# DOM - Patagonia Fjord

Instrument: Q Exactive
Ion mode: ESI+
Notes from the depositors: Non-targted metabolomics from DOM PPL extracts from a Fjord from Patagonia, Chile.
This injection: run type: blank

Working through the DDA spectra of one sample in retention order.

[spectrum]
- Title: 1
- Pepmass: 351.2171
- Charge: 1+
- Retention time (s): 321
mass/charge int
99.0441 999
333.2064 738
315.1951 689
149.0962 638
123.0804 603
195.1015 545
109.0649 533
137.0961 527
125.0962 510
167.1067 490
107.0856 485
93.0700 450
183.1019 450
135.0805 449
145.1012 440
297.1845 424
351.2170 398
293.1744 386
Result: The ion is C20H31O5+. Confidence 1.00.
Annotated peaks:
- 351.2170 C20H31O5+ (precursor)
- 333.2064 C20H29O4+
- 315.1951 C20H27O3+
- 297.1845 C20H25O2+
- 293.1744 C17H25O4+
- 195.1015 C11H15O3+
- 183.1019 C10H15O3+
- 167.1067 C10H15O2+
- 137.0961 C9H13O+
- 109.0649 C7H9O+
- 107.0856 C8H11+
- 99.0441 C5H7O2+
- 93.0700 C7H9+

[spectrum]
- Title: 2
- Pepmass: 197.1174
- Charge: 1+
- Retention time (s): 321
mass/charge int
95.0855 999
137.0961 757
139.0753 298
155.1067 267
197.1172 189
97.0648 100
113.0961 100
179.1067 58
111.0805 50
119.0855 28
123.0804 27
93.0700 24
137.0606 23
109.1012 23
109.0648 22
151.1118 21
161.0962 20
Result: The ion is C11H17O3+. Confidence 1.00.
Annotated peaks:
- 197.1172 C11H17O3+ (precursor)
- 179.1067 C11H15O2+
- 155.1067 C9H15O2+
- 139.0753 C8H11O2+
- 137.0961 C9H13O+
- 113.0961 C7H13O+
- 111.0805 C7H11O+
- 97.0648 C6H9O+
- 95.0855 C7H11+

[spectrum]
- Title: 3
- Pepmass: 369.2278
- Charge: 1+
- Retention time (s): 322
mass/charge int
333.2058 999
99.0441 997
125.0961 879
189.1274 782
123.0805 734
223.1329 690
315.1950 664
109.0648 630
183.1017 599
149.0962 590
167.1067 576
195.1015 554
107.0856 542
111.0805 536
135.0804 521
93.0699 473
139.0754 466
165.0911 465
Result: The ion is C20H33O6+. Confidence 0.97.
Annotated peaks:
- 333.2058 C20H29O4+
- 315.1950 C20H27O3+
- 223.1329 C13H19O3+
- 195.1015 C11H15O3+
- 189.1274 C13H17O+
- 183.1017 C10H15O3+
- 167.1067 C10H15O2+
- 139.0754 C8H11O2+
- 111.0805 C7H11O+
- 109.0648 C7H9O+
- 107.0856 C8H11+
- 99.0441 C5H7O2+
- 93.0699 C7H9+

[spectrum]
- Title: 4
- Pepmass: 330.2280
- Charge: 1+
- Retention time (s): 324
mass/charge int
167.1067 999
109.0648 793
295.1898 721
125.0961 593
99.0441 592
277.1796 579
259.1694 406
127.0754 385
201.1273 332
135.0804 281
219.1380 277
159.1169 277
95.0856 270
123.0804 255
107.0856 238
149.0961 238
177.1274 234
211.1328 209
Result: The ion is C17H32NO5+. Confidence 1.00.
Annotated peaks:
- 295.1898 C17H27O4+
- 277.1796 C17H25O3+
- 259.1694 C17H23O2+
- 219.1380 C14H19O2+
- 211.1328 C12H19O3+
- 201.1273 C14H17O+
- 177.1274 C12H17O+
- 167.1067 C10H15O2+
- 159.1169 C12H15+
- 109.0648 C7H9O+
- 107.0856 C8H11+
- 99.0441 C5H7O2+
- 95.0856 C7H11+

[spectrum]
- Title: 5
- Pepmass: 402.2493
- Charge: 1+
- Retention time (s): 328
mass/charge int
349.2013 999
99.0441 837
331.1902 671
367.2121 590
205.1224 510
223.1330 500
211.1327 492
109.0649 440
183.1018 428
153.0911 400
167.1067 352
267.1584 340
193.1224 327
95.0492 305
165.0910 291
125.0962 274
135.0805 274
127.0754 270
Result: C20H36NO7+; most likely C20H32O7 as [M+NH4]+. No structure assigned. Confidence 0.90.
Annotated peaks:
- 367.2121 C20H31O6+
- 349.2013 C20H29O5+
- 331.1902 C20H27O4+
- 267.1584 C15H23O4+
- 223.1330 C13H19O3+
- 211.1327 C12H19O3+
- 205.1224 C13H17O2+
- 193.1224 C12H17O2+
- 183.1018 C10H15O3+
- 167.1067 C10H15O2+
- 153.0911 C9H13O2+
- 109.0649 C7H9O+
- 99.0441 C5H7O2+
- 95.0492 C6H7O+

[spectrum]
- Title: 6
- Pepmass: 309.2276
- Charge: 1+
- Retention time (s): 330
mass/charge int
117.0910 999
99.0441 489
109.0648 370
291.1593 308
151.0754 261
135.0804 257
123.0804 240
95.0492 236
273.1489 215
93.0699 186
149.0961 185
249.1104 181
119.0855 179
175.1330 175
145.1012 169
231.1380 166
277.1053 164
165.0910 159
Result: C15H33O6+; most likely C15H32O6 as [M+H]+. No structure assigned. Confidence 0.95.
Annotated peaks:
- 175.1330 C9H19O3+
- 151.0754 C9H11O2+
- 119.0855 C9H11+
- 117.0910 C6H13O2+
- 109.0648 C7H9O+
- 99.0441 C5H7O2+
- 95.0492 C6H7O+
- 93.0699 C7H9+

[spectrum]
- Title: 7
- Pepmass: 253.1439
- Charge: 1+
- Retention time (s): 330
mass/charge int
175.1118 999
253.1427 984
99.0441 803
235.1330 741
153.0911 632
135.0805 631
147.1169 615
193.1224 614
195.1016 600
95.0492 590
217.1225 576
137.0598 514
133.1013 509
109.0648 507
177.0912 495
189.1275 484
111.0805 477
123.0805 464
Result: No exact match. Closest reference: artemisinin, CC1CCC2C(C)C(=O)OC3OC4(C)CCC1C32OO4 ([M+H-H2O]+ 265.1434), shifted by -12.0000 (-C). 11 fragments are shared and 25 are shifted. That gives C14H21O4+. The link is tentative.
Annotated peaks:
- 253.1427 C14H21O4+ (precursor)
- 235.1330 C14H19O3+
- 217.1225 C14H17O2+
- 195.1016 C11H15O3+
- 193.1224 C12H17O2+
- 189.1275 C13H17O+
- 177.0912 C11H13O2+
- 175.1118 C12H15O+
- 153.0911 C9H13O2+
- 147.1169 C11H15+
- 111.0805 C7H11O+
- 109.0648 C7H9O+
- 99.0441 C5H7O2+
- 95.0492 C6H7O+

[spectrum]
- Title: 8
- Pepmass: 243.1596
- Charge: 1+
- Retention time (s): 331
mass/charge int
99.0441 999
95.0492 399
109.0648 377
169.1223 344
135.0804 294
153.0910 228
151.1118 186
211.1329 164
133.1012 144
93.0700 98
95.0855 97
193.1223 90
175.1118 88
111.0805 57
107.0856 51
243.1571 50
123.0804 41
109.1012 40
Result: C13H23O4+; most likely C13H22O4 as [M+H]+. No structure assigned. Confidence 0.77.
Annotated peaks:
- 243.1571 C13H23O4+ (precursor)
- 211.1329 C12H19O3+
- 193.1223 C12H17O2+
- 175.1118 C12H15O+
- 169.1223 C10H17O2+
- 153.0910 C9H13O2+
- 151.1118 C10H15O+
- 111.0805 C7H11O+
- 109.0648 C7H9O+
- 107.0856 C8H11+
- 99.0441 C5H7O2+
- 95.0855 C7H11+
- 95.0492 C6H7O+
- 93.0700 C7H9+
Chance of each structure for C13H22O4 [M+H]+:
- methyl 8,11-dioxododecanoate, COC(=O)CCCCCCC(=O)CCC(C)=O (0.15)
- not listed (0.85)

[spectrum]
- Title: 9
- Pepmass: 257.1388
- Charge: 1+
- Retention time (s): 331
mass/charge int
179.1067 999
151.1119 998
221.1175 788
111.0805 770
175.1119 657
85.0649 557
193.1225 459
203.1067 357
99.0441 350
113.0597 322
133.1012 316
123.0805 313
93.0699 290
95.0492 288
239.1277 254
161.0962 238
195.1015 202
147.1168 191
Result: C13H21O5+; most likely C13H20O5 as [M+H]+. No structure assigned. Confidence 0.80.
Annotated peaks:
- 239.1277 C13H19O4+
- 221.1175 C13H17O3+
- 203.1067 C13H15O2+
- 195.1015 C11H15O3+
- 193.1225 C12H17O2+
- 179.1067 C11H15O2+
- 175.1119 C12H15O+
- 161.0962 C11H13O+
- 151.1119 C10H15O+
- 147.1168 C11H15+
- 113.0597 C6H9O2+
- 111.0805 C7H11O+
- 99.0441 C5H7O2+
- 95.0492 C6H7O+
- 93.0699 C7H9+
- 85.0649 C5H9O+

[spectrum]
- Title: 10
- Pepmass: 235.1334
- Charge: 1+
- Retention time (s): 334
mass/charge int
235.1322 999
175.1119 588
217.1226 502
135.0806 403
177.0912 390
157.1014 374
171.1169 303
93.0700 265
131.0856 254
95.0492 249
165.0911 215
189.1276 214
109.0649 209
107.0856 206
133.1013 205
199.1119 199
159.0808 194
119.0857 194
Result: The ion is C14H19O3+. Confidence 1.00. Possibly an in-source product of 7.
Annotated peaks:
- 235.1322 C14H19O3+ (precursor)
- 217.1226 C14H17O2+
- 199.1119 C14H15O+
- 189.1276 C13H17O+
- 177.0912 C11H13O2+
- 175.1119 C12H15O+
- 171.1169 C13H15+
- 159.0808 C11H11O+
- 157.1014 C12H13+
- 131.0856 C10H11+
- 119.0857 C9H11+
- 109.0649 C7H9O+
- 107.0856 C8H11+
- 95.0492 C6H7O+
- 93.0700 C7H9+

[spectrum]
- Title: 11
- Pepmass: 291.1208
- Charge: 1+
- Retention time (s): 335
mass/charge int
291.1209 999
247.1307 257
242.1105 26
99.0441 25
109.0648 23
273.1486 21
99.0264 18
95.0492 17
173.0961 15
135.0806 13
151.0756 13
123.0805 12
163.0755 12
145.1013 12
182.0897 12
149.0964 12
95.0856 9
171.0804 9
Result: C14H20NaO5+; most likely C14H20O5 as [M+Na]+. No structure assigned. Confidence 0.96.
Annotated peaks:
- 291.1209 C14H20NaO5+ (precursor)
- 247.1307 C13H20NaO3+
- 173.0961 C12H13O+
- 163.0755 C10H11O2+
- 151.0756 C9H11O2+
- 109.0648 C7H9O+
- 99.0441 C5H7O2+
- 95.0492 C6H7O+

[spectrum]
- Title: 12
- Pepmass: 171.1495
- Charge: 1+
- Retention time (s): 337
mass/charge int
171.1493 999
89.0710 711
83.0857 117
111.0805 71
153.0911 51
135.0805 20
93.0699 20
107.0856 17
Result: C9H19N2O+; most likely C9H18N2O as [M+H]+. No structure assigned. Confidence 0.95.
Annotated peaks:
- 171.1493 C9H19N2O+ (precursor)
- 111.0805 C7H11O+
- 89.0710 C3H9N2O+
- 83.0857 C6H11+
Chance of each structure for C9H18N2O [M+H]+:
- 3-Cyclohexyl-1,1-dimethylurea, CN(C)C(=O)NC1CCCCC1 (0.10)
- not listed (0.90)

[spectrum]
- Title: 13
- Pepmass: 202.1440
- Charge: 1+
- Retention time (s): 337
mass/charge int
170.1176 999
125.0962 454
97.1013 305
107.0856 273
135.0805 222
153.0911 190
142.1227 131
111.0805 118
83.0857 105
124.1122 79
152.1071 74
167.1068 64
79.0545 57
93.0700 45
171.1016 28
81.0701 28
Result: The ion is C10H20NO3+. Confidence 1.00.
Annotated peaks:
- 170.1176 C9H16NO2+
- 167.1068 C10H15O2+
- 153.0911 C9H13O2+
- 152.1071 C9H14NO+
- 142.1227 C8H16NO+
- 124.1122 C8H14N+
- 111.0805 C7H11O+
- 107.0856 C8H11+
- 97.1013 C7H13+
- 93.0700 C7H9+
- 83.0857 C6H11+
- 79.0545 C6H7+

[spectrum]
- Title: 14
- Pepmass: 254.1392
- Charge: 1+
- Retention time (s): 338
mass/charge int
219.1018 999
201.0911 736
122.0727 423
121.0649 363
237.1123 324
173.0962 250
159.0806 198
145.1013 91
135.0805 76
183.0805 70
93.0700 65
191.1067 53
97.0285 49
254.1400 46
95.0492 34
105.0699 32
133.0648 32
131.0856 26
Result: Best ion formula, uncertain: C13H20NO4+. Confidence 0.53.
Annotated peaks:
- 254.1400 C13H20NO4+ (precursor)
- 237.1123 C13H17O4+
- 219.1018 C13H15O3+
- 201.0911 C13H13O2+
- 191.1067 C12H15O2+
- 183.0805 C13H11O+
- 173.0962 C12H13O+
- 159.0806 C11H11O+
- 122.0727 C8H10O+•
- 121.0649 C8H9O+
- 97.0285 C5H5O2+
- 93.0700 C7H9+

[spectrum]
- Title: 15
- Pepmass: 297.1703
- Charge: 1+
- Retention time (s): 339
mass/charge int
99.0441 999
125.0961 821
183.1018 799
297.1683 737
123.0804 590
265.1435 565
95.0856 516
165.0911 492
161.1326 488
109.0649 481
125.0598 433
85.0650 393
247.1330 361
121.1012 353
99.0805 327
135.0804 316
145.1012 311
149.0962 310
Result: The ion is C16H25O5+. Confidence 1.00.
Annotated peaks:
- 297.1683 C16H25O5+ (precursor)
- 265.1435 C15H21O4+
- 247.1330 C15H19O3+
- 183.1018 C10H15O3+
- 161.1326 C12H17+
- 125.0598 C7H9O2+
- 109.0649 C7H9O+
- 99.0805 C6H11O+
- 99.0441 C5H7O2+
- 95.0856 C7H11+
- 85.0650 C5H9O+

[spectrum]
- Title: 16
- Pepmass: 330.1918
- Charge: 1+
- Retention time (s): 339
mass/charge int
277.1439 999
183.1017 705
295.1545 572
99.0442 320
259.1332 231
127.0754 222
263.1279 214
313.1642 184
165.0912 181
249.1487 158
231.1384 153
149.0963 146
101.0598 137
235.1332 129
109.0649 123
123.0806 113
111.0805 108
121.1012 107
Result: C16H28NO6+; most likely C16H24O6 as [M+NH4]+. No structure assigned. Confidence 0.99.
Annotated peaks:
- 313.1642 C16H25O6+
- 295.1545 C16H23O5+
- 277.1439 C16H21O4+
- 263.1279 C15H19O4+
- 259.1332 C16H19O3+
- 249.1487 C15H21O3+
- 235.1332 C14H19O3+
- 231.1384 C15H19O2+
- 183.1017 C10H15O3+
- 111.0805 C7H11O+
- 109.0649 C7H9O+
- 101.0598 C5H9O2+
- 99.0442 C5H7O2+

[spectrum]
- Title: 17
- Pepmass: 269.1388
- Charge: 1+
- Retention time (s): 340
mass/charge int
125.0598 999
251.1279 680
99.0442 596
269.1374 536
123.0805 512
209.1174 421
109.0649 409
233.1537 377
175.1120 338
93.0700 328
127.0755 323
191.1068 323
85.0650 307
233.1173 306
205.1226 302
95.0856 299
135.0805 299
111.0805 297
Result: The ion is C14H21O5+. Confidence 1.00.
Annotated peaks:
- 269.1374 C14H21O5+ (precursor)
- 251.1279 C14H19O4+
- 233.1173 C14H17O3+
- 209.1174 C12H17O3+
- 205.1226 C13H17O2+
- 191.1068 C12H15O2+
- 175.1120 C12H15O+
- 125.0598 C7H9O2+
- 111.0805 C7H11O+
- 109.0649 C7H9O+
- 99.0442 C5H7O2+
- 95.0856 C7H11+
- 93.0700 C7H9+
- 85.0650 C5H9O+

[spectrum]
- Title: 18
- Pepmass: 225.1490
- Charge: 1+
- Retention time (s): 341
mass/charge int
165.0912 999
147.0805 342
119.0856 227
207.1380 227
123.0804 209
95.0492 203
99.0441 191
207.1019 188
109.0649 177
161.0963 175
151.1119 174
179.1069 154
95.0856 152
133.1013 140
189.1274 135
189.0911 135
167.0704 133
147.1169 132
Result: C13H21O3+; most likely C13H20O3 as [M+H]+. No structure assigned. Confidence 0.75.
Annotated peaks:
- 207.1380 C13H19O2+
- 189.1274 C13H17O+
- 179.1069 C11H15O2+
- 167.0704 C9H11O3+
- 161.0963 C11H13O+
- 151.1119 C10H15O+
- 147.1169 C11H15+
- 147.0805 C10H11O+
- 119.0856 C9H11+
- 109.0649 C7H9O+
- 99.0441 C5H7O2+
- 95.0856 C7H11+
- 95.0492 C6H7O+

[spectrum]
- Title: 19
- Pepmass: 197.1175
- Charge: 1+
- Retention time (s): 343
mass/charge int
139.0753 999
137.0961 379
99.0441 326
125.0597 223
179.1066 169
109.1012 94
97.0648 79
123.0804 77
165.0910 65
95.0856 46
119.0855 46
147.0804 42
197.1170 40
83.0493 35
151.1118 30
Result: The ion is C11H17O3+. Confidence 1.00.
Annotated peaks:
- 197.1170 C11H17O3+ (precursor)
- 179.1066 C11H15O2+
- 147.0804 C10H11O+
- 139.0753 C8H11O2+
- 137.0961 C9H13O+
- 125.0597 C7H9O2+
- 119.0855 C9H11+
- 109.1012 C8H13+
- 99.0441 C5H7O2+
- 97.0648 C6H9O+
- 95.0856 C7H11+

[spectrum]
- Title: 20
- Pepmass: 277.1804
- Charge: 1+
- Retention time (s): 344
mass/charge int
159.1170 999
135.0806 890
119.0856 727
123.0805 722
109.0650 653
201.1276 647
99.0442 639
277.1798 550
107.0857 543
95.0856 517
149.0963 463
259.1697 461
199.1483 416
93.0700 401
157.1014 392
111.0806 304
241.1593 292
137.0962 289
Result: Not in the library, but it fragments like 7alpha-Hydroxydehydrocostus lactone (C=C1CCC2(O)C(=C)C(=O)OC2C2C(=C)CCC12) offset by +30.0470 = +C2H6. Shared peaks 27, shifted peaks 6. Ion C17H25O3+, neutral C17H24O3. Treat the relationship as a lead only.
Annotated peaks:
- 277.1798 C17H25O3+ (precursor)
- 259.1697 C17H23O2+
- 241.1593 C17H21O+
- 201.1276 C14H17O+
- 159.1170 C12H15+
- 157.1014 C12H13+
- 119.0856 C9H11+
- 109.0650 C7H9O+
- 107.0857 C8H11+
- 99.0442 C5H7O2+
- 95.0856 C7H11+
- 93.0700 C7H9+
